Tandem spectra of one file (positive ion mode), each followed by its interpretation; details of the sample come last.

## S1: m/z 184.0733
'60.0815': 120 "C3H10N+ protonated trimethylamine",
'71.0736': 18,
'86.0969': 563 "C5H12N+",
'87.1003': 35,
'98.9845': 17 "H4O4P+",
'104.1073': 14 "C5H14NO+ choline",
'124.9999': 368 "C2H6O4P+",
'184.0732': 999 "C5H15NO4P+ precursor"
Interpretation: Level 2: Phosphocholine | C5H15NO4P | [M]+ | C[N+](C)(C)CCOP(=O)(O)O. Observed at 0.3 min.

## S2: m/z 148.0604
'56.0503': 26 "C3H6N+",
'84.0449': 999 "C4H6NO+",
'85.0289': 21 "C4H5O2+",
'85.0483': 52,
'87.0446': 31,
'102.0553': 299 "C4H8NO2+",
'107.9508': 24,
'130.0499': 276 "C5H8NO3+",
'130.9665': 45,
'148.0603': 61 "C5H10NO4+ precursor"
Interpretation: [M+H]+, C5H9NO4, NC(CCC(=O)O)C(=O)O, glutamic acid [level 2]. Observed at 0.4 min.

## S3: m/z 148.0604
'84.0450': 999 "C4H6NO+",
'85.0483': 55,
'87.0446': 27,
'88.9531': 24,
'89.9403': 49,
'97.0081': 36,
'102.0553': 308 "C4H8NO2+",
'105.0339': 41,
'107.9507': 83,
'125.9612': 52,
'130.0080': 22,
'130.0500': 270 "C5H8NO3+",
'130.9665': 150,
'148.0604': 72 "C5H10NO4+ precursor"
Interpretation: C5H9NO4, seen as [M+H]+. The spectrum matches glutamic acid, NC(CCC(=O)O)C(=O)O (MSI level 2). Isomers are not excluded. Observed at 0.6 min.

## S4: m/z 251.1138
'69.0704': 23,
'73.0655': 36,
'97.0652': 120 "C6H9O+",
'109.0651': 25,
'137.0458': 999 "C5H5N4O+",
'138.0427': 22,
'138.0491': 61,
'161.0598': 24,
'229.9282': 22,
'251.1135': 204 "C11H15N4O3+ precursor"
Interpretation: Composition C11H15N4O3+; not identified further. Observed at 0.7 min.

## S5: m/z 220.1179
'85.0289': 90 "C4H5O2+",
'101.0237': 119 "C4H5O3+",
'109.0651': 56 "C7H9O+",
'121.0650': 179 "C8H9O+",
'125.0598': 170 "C7H9O2+",
'139.0754': 121 "C8H11O2+",
'141.0910': 67 "C8H13O2+",
'143.0703': 303 "C7H11O3+",
'149.0597': 181 "C9H9O2+",
'155.1066': 58,
'167.0703': 418 "C9H11O3+",
'185.0808': 999 "C9H13O4+",
'186.0841': 117,
'203.0912': 120 "C9H15O5+"
Interpretation: Ion C9H18NO5+, likely [M+NH4]+ of C9H14O5; structure open. Observed at 0.8 min.
Chance of each structure for C9H14O5 [M+NH4]+: 3-hydroxy-4-(6-oxooxan-2-yl)butanoic acid, O=C(O)CC(O)CC1CCCC(=O)O1, p=4%; 4-oxononanedioic acid, O=C(O)CCCCC(=O)CCC(=O)O, p=4%; O=C(O)CCC1CCC(CC(=O)O)O1 (in silico), p=3%; other, p=89%

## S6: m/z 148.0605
'84.0449': 999 "C4H6NO+",
'85.0483': 47,
'88.9532': 44,
'89.9404': 153,
'97.0080': 99,
'102.0553': 313 "C4H8NO2+",
'105.0338': 72,
'105.9634': 42,
'107.9507': 268,
'125.9611': 156,
'130.0078': 64,
'130.0500': 243 "C5H8NO3+",
'130.9665': 403,
'148.0604': 49 "C5H10NO4+ precursor"
Interpretation: C5H9NO4, seen as [M+H]+; assigned to glutamic acid, NC(CCC(=O)O)C(=O)O. Observed at 1.0 min.
Chance of each structure for C5H9NO4 [M+H]+: glutamic acid, NC(CCC(=O)O)C(=O)O, p=94%; other, p=6%

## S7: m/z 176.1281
'55.9352': 105,
'81.0704': 132 "C6H9+",
'88.0398': 98,
'88.9689': 87,
'95.0860': 139 "C7H11+",
'97.0652': 162 "C6H9O+",
'123.0806': 234 "C8H11O+",
'125.0026': 132,
'128.9509': 410,
'134.0449': 100,
'135.9454': 169,
'141.0910': 999 "C8H13O2+",
'142.0944': 125,
'146.9612': 154
Interpretation: Ion C8H18NO3+, likely [M+NH4]+ of C8H14O3; structure open. Observed at 1.5 min.
Chance of each structure for C8H14O3 [M+NH4]+: 5-ethyl-5-[(1R)-1-hydroxyethyl]oxolan-2-one, CCC1(C(C)O)CCC(=O)O1, p=5%; 4-ethyl-5-oxohexanoic acid, CCC(CCC(=O)O)C(C)=O, p=5%; 6-(1-hydroxyethyl)-5-methyloxan-2-one, CC(O)C1OC(=O)CCC1C, p=4%; other, p=86%

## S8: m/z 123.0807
'56.9656': 200,
'67.0550': 120 "C5H7+",
'69.0342': 94 "C4H5O+",
'70.0134': 78,
'79.0185': 971 "C5H3O+",
'79.0549': 133 "C6H7+",
'88.0237': 404,
'95.0497': 141 "C6H7O+",
'95.0860': 204 "C7H11+",
'96.0448': 116,
'97.0081': 114,
'97.0290': 77,
'100.0247': 430,
'123.0806': 999 "C8H11O+ precursor"
Interpretation: Ion C8H11O+, likely [M+H]+ of C8H10O; structure open. Observed at 1.7 min.

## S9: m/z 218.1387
'71.0498': 24,
'95.0860': 29,
'99.0445': 320 "C5H7O2+",
'123.0806': 77 "C8H11O+",
'125.0599': 42 "C7H9O2+",
'127.0755': 74 "C7H11O2+",
'137.0961': 67 "C9H13O+",
'141.0912': 44 "C8H13O2+",
'155.1067': 131 "C9H15O2+",
'165.0910': 261 "C10H13O2+",
'166.0944': 34,
'172.9524': 42,
'183.1016': 999 "C10H15O3+",
'184.1049': 126
Interpretation: Ion C10H20NO4+, likely [M+NH4]+ of C10H16O4; structure open. Observed at 1.7 min.
Chance of each structure for C10H16O4 [M+NH4]+: 6,9-dioxo-decanoic acid, CC(=O)CCC(=O)CCCCC(=O)O, p=18%; other, p=82%

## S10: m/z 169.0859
'79.0548': 130 "C6H7+",
'81.0705': 168 "C6H9+",
'95.0860': 541 "C7H11+",
'97.0652': 104 "C6H9O+",
'105.0702': 162 "C8H9+",
'109.0651': 157 "C7H9O+",
'123.0806': 999 "C8H11O+",
'124.0839': 112,
'125.0599': 99 "C7H9O2+",
'125.1078': 64,
'128.0193': 109,
'128.9714': 64,
'151.0753': 170 "C9H11O2+",
'169.0860': 183 "C9H13O3+ precursor"
Interpretation: Ion C9H13O3+, likely [M+H]+ of C9H12O3; structure open. Observed at 1.7 min.

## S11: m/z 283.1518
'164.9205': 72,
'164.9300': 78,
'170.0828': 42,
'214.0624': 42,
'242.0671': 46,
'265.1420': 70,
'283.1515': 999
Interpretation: No confident match or formula. Observed at 1.9 min.

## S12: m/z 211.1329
'71.0498': 102 "C4H7O+",
'93.0704': 69 "C7H9+",
'95.0496': 494 "C6H7O+",
'95.0860': 45 "C7H11+",
'99.0445': 999 "C5H7O2+",
'100.0479': 53,
'109.0651': 221 "C7H9O+",
'133.1013': 64 "C10H13+",
'135.0805': 131 "C9H11O+",
'149.0597': 43 "C9H9O2+",
'151.1117': 102 "C10H15O+",
'153.0909': 132 "C9H13O2+",
'169.1223': 234 "C10H17O2+",
'211.1320': 44 "C12H19O3+ precursor"
Interpretation: Composition C12H19O3+; not identified further. Observed at 2.1 min.

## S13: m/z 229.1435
'71.0498': 51 "C4H7O+",
'95.0496': 999 "C6H7O+",
'96.0530': 72,
'99.0445': 375 "C5H7O2+",
'107.0859': 41 "C8H11+",
'109.0651': 88 "C7H9O+",
'111.0443': 45 "C6H7O2+",
'135.0806': 82 "C9H11O+",
'147.0804': 39,
'151.1117': 83 "C10H15O+",
'153.0910': 301 "C9H13O2+",
'154.0943': 33,
'169.1222': 103 "C10H17O2+",
'211.0961': 59
Interpretation: Ion C12H21O4+, likely [M+H]+ of C12H20O4; structure open. Observed at 2.1 min.

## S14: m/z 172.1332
'67.0549': 606 "C5H7+",
'89.9404': 151,
'95.0860': 105 "C7H11+",
'100.1125': 515,
'107.9507': 191,
'109.1015': 999 "C8H13+",
'110.1049': 102,
'113.0599': 156 "C6H9O2+",
'130.9665': 516,
'142.1465': 142,
'148.9770': 639,
'149.9404': 103,
'150.0143': 111,
'155.1066': 192 "C9H15O2+"
Interpretation: Composition C9H18NO2+; not identified further. Observed at 2.1 min.

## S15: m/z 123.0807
'56.9656': 273,
'65.0393': 44 "C5H5+",
'67.0549': 150 "C5H7+",
'70.0133': 198,
'79.0185': 999 "C5H3O+",
'79.0549': 111 "C6H7+",
'81.0150': 52,
'81.0705': 324 "C6H9+",
'88.0237': 387,
'93.0704': 54 "C7H9+",
'95.0496': 76 "C6H7O+",
'95.0860': 309 "C7H11+",
'100.0248': 208,
'123.0806': 691 "C8H11O+ precursor"
Interpretation: Ion C8H11O+, likely [M+H]+ of C8H10O; structure open. Observed at 2.2 min.

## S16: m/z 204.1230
'81.0705': 136 "C6H9+",
'95.0860': 198 "C7H11+",
'105.0702': 91 "C8H9+",
'123.0806': 999 "C8H11O+",
'124.0840': 96,
'141.0910': 226 "C8H13O2+",
'143.1067': 125 "C8H15O2+",
'151.0753': 905 "C9H11O2+",
'152.0787': 89,
'169.0859': 750 "C9H13O3+",
'170.0892': 86,
'171.1015': 129,
'187.0965': 732 "C9H15O4+",
'188.0997': 78
Interpretation: Composition C9H18NO4+; not identified further. Observed at 2.3 min.

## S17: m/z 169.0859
'79.0548': 315 "C6H7+",
'81.0705': 362 "C6H9+",
'93.0703': 128 "C7H9+",
'95.0860': 753 "C7H11+",
'97.1016': 190 "C7H13+",
'105.0702': 147 "C8H9+",
'107.0859': 266 "C8H11+",
'109.0651': 269 "C7H9O+",
'123.0806': 999 "C8H11O+",
'124.1122': 177,
'125.0963': 211 "C8H13O+",
'125.1074': 191,
'141.0910': 298 "C8H13O2+",
'151.0753': 367 "C9H11O2+"
Interpretation: Composition C9H13O3+; not identified further. Observed at 2.4 min.

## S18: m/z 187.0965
'79.0548': 163 "C6H7+",
'81.0704': 296 "C6H9+",
'95.0860': 466 "C7H11+",
'96.0893': 39,
'105.0702': 143 "C8H9+",
'107.0859': 25,
'123.0806': 999 "C8H11O+",
'124.0839': 98,
'141.0909': 176 "C8H13O2+",
'151.0753': 192 "C9H11O2+",
'152.0786': 24,
'169.0858': 69 "C9H13O3+",
'170.1174': 24,
'187.0964': 64 "C9H15O4+ precursor"
Interpretation: Composition C9H15O4+; not identified further. Observed at 2.4 min.

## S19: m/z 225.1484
'71.0498': 378 "C4H7O+",
'99.0445': 792 "C5H7O2+",
'107.0858': 433 "C8H11+",
'109.0652': 377 "C7H9O+",
'119.0857': 619 "C9H11+",
'121.1014': 670 "C9H13+",
'123.0806': 999 "C8H11O+",
'125.0961': 337 "C8H13O+",
'143.1066': 316 "C8H15O2+",
'149.0960': 894 "C10H13O+",
'161.1323': 357 "C12H17+",
'165.1272': 334 "C11H17O+",
'167.1065': 330 "C10H15O2+",
'207.1380': 632 "C13H19O2+"
Interpretation: Composition C13H21O3+; not identified further. Observed at 2.5 min.

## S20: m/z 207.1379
'71.0498': 112 "C4H7O+",
'84.9602': 179,
'105.0701': 93 "C8H9+",
'107.0859': 183 "C8H11+",
'119.0857': 175 "C9H11+",
'121.1013': 103 "C9H13+",
'123.0807': 118 "C8H11O+",
'131.0856': 102 "C10H11+",
'133.1012': 143 "C10H13+",
'149.0961': 999 "C10H13O+",
'150.0993': 123,
'151.1117': 108 "C10H15O+",
'189.1273': 96 "C13H17O+",
'207.1378': 413 "C13H19O2+ precursor"
Interpretation: Composition C13H19O2+; not identified further. Observed at 2.5 min.

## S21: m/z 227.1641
'71.0498': 295 "C4H7O+",
'93.0704': 444 "C7H9+",
'99.0445': 872 "C5H7O2+",
'99.0808': 362 "C6H11O+",
'107.0858': 310 "C8H11+",
'109.1016': 350 "C8H13+",
'123.0806': 785 "C8H11O+",
'127.0755': 345 "C7H11O2+",
'133.1012': 545 "C10H13+",
'151.1117': 453 "C10H15O+",
'153.0910': 298 "C9H13O2+",
'169.0860': 999 "C9H13O3+",
'183.1017': 547 "C10H15O3+",
'209.1534': 324 "C13H21O2+"
Interpretation: Composition C13H23O3+; not identified further. Observed at 2.6 min.

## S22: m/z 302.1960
'74.0971': 199,
'83.0497': 248 "C5H7O+",
'99.0445': 335 "C5H7O2+",
'101.0601': 187 "C5H9O2+",
'109.0651': 157 "C7H9O+",
'127.0755': 999 "C7H11O2+",
'128.0786': 80,
'149.0961': 83 "C10H13O+",
'167.1067': 154 "C10H15O2+",
'171.1168': 92 "C13H15+",
'189.1273': 117 "C13H17O+",
'231.1379': 125 "C15H19O2+",
'249.1483': 148 "C15H21O3+",
'267.1590': 178 "C15H23O4+"
Interpretation: Ion C15H28NO5+, likely [M+NH4]+ of C15H24O5; structure open. Observed at 2.8 min.
Chance of each structure for C15H24O5 [M+NH4]+: 14-hydroxypentadecane-2,5,8,11-tetrone, CC(=O)CCC(=O)CCC(=O)CCC(=O)CCC(C)O, p=15%; other, p=85%

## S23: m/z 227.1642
'71.0498': 163 "C4H7O+",
'93.0703': 101 "C7H9+",
'99.0445': 138 "C5H7O2+",
'99.0808': 199 "C6H11O+",
'109.1015': 999 "C8H13+",
'123.0806': 269 "C8H11O+",
'127.1118': 239 "C8H15O+",
'133.1012': 119 "C10H13+",
'149.1324': 118 "C11H17+",
'151.1117': 512 "C10H15O+",
'169.1223': 103 "C10H17O2+",
'173.1324': 102 "C13H17+",
'191.1429': 131 "C13H19O+",
'209.1535': 238 "C13H21O2+"
Interpretation: Composition C13H23O3+; not identified further. Observed at 2.8 min.

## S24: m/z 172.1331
'67.0549': 482 "C5H7+",
'86.0969': 67,
'95.0860': 77 "C7H11+",
'100.1125': 473,
'101.1158': 66,
'109.1015': 999 "C8H13+",
'110.1048': 84,
'113.1076': 62,
'119.0858': 82 "C9H11+",
'128.1434': 82,
'130.9664': 136,
'142.1464': 206,
'148.9771': 132,
'155.1066': 156 "C9H15O2+"
Interpretation: Composition C9H18NO2+; not identified further. Observed at 2.9 min.

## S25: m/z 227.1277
'55.0550': 137 "C4H7+",
'67.0549': 170 "C5H7+",
'79.0548': 96 "C6H7+",
'81.0704': 86 "C6H9+",
'83.0861': 118 "C6H11+",
'93.0703': 61 "C7H9+",
'97.1016': 428 "C7H13+",
'107.0858': 177 "C8H11+",
'109.1014': 147 "C8H13+",
'125.0962': 536 "C8H13O+",
'135.0804': 80 "C9H11O+",
'171.1014': 135 "C9H15O3+",
'189.1120': 226 "C9H17O4+",
'227.1276': 999 "C12H19O4+ precursor"
Interpretation: Composition C12H19O4+; not identified further. Possibly formed in the source. Observed at 2.9 min.

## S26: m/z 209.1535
'57.0343': 999 "C3H5O+",
'81.0705': 182 "C6H9+",
'95.0859': 231 "C7H11+",
'99.0445': 209 "C5H7O2+",
'107.0859': 304 "C8H11+",
'109.1015': 429 "C8H13+",
'119.0857': 193 "C9H11+",
'121.1015': 228 "C9H13+",
'123.0807': 297 "C8H11O+",
'133.1013': 435 "C10H13+",
'135.1169': 434 "C10H15+",
'137.0961': 214 "C9H13O+",
'149.0597': 350,
'151.1116': 334 "C10H15O+"
Interpretation: Composition C13H21O2+; not identified further. Observed at 2.9 min.

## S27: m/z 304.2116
'86.0969': 999 "C5H12N+",
'88.0398': 376 "C3H6NO2+",
'90.9771': 419,
'93.0704': 313 "C7H9+",
'99.0445': 522 "C5H7O2+",
'128.1071': 504 "C7H14NO+",
'132.1019': 634 "C6H14NO2+",
'135.0805': 305 "C9H11O+",
'151.1115': 328 "C10H15O+",
'169.1223': 270 "C10H17O2+",
'174.1126': 287 "C8H16NO3+",
'233.1532': 390,
'251.1641': 815 "C15H23O3+",
'258.2060': 357
Interpretation: Ion C15H30NO5+, likely [M+H]+ of C15H29NO5; structure open. Likely class: Carboxylic acids and derivatives. Observed at 3.0 min.

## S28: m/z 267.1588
'99.0445': 123 "C5H7O2+",
'101.0601': 127 "C5H9O2+",
'107.0859': 125 "C8H11+",
'121.1014': 108 "C9H13+",
'123.0806': 138 "C8H11O+",
'125.0599': 129 "C7H9O2+",
'149.0962': 202 "C10H13O+",
'167.1067': 195 "C10H15O2+",
'191.1066': 182 "C12H15O2+",
'209.1172': 999 "C12H17O3+",
'210.1206': 140,
'231.1378': 111 "C15H19O2+",
'249.1485': 243 "C15H21O3+",
'267.1587': 275 "C15H23O4+ precursor"
Interpretation: Composition C15H23O4+; not identified further. Observed at 3.0 min.

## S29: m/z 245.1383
'79.0548': 156 "C6H7+",
'81.0705': 196 "C6H9+",
'93.0703': 174 "C7H9+",
'119.0858': 128 "C9H11+",
'121.1014': 850 "C9H13+",
'124.0871': 430,
'135.1169': 272 "C10H15+",
'139.1118': 427 "C9H15O+",
'145.1011': 222 "C11H13+",
'163.1116': 470 "C11H15O+",
'181.1221': 170 "C11H17O2+",
'185.1172': 233 "C10H17O3+",
'227.1277': 424 "C12H19O4+",
'245.1383': 999 "C12H21O5+ precursor"
Interpretation: Ion C12H21O5+, likely [M+H]+ of C12H20O5; structure open. Observed at 3.1 min.
Chance of each structure for C12H20O5 [M+H]+: Pandangolide 1a, CC1CCCCCC(O)C(=O)C(O)CC(=O)O1, p=9%; 6-[5-(carboxymethyl)oxolan-2-yl]hexanoic acid, O=C(O)CCCCCC1CCC(CC(=O)O)O1, p=5%; O=C(O)CCCCCCCC1OC(=O)CC1O, p=3%; other, p=83%

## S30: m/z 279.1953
'71.0498': 162 "C4H7O+",
'80.9484': 173,
'81.0705': 242 "C6H9+",
'93.0703': 214 "C7H9+",
'97.0652': 218 "C6H9O+",
'105.0703': 218 "C8H9+",
'107.0858': 218 "C8H11+",
'109.0651': 999 "C7H9O+",
'125.0963': 171 "C8H13O+",
'127.1119': 407 "C8H15O+",
'155.1065': 248 "C9H15O2+",
'175.1117': 310 "C12H15O+",
'193.1589': 159 "C13H21O+",
'219.0567': 404
Interpretation: Composition C17H27O3+; not identified further. Observed at 3.4 min.

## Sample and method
Species: Homo sapiens
MS platform: Q Exactive
Study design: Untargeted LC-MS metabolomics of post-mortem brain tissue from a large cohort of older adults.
Material: brain tissue
Title: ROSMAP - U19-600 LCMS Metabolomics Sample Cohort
